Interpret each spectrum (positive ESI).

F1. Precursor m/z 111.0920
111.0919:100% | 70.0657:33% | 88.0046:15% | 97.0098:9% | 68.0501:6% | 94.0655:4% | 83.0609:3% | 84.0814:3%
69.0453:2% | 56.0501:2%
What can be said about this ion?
Composition C6H11N2+; not identified further. RT = 10.0 min.
Fragment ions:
111.0919 precursor
94.0655 C6H8N+ (NH3 lost)
84.0814 C5H10N+ (HCN lost)
83.0609 C4H7N2+ (C2H4 lost)
70.0657 C4H8N+ (C2H3N lost)
69.0453 C3H5N2+ (C3H6 lost)
68.0501 C4H6N+ (C2H5N lost)
56.0501 C3H6N+ (C3H5N lost)

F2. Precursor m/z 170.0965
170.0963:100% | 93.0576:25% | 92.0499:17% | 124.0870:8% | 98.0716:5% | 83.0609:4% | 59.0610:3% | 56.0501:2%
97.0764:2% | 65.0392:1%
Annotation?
Composition C12H12N+; not identified further. Likely class: Benzene and substituted derivatives. RT = 10.0 min.
Fragment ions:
170.0963 precursor
93.0576 C6H7N+•
92.0499 C6H6N+ (C6H6 lost)
65.0392 C5H5+
56.0501 C3H6N+

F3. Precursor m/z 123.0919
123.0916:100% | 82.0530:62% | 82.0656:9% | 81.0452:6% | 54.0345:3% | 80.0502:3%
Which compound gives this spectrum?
Ion C7H11N2+, likely [M+H]+ of C7H10N2; structure open. RT = 10.0 min.
Fragment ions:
123.0916 precursor
82.0656 C5H8N+ (C2H3N lost)
81.0452 C4H5N2+ (C3H6 lost)
80.0502 C5H6N+ (C2H5N lost)
54.0345 C3H4N+ (C4H7N lost)

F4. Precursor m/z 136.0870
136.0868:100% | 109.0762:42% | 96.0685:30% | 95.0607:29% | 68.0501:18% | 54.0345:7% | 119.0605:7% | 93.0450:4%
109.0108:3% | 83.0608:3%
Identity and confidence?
Composition C7H10N3+; not identified further. RT = 10.1 min.
Fragment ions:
136.0868 precursor
119.0605 C7H7N2+ (NH3 lost)
109.0762 C6H9N2+ (HCN lost)
95.0607 C5H7N2+ (C2H3N lost)
93.0450 C5H5N2+ (C2H5N lost)
83.0608 C4H7N2+ (C3H3N lost)
68.0501 C4H6N+ (C3H4N2 lost)
54.0345 C3H4N+ (C4H6N2 lost)

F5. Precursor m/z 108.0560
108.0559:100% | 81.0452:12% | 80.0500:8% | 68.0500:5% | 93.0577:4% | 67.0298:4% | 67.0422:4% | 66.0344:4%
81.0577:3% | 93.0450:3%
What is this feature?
Composition C5H6N3+; not identified further. RT = 10.0 min.
Fragment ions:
108.0559 precursor
81.0452 C4H5N2+ (HCN lost)
68.0500 C4H6N+ (CN2 lost)
67.0298 C3H3N2+ (C2H3N lost)
66.0344 C4H4N+ (CH2N2 lost)

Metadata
Acquired on: Q Exactive Plus
Material: backyard soil
Setting: city: Binger
Extract: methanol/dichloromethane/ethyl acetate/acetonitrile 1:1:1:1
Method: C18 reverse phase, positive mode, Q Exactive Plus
State: OK
Study: Universtiy of Oklahoma USA soils 2019
Tags: soil, citizen science
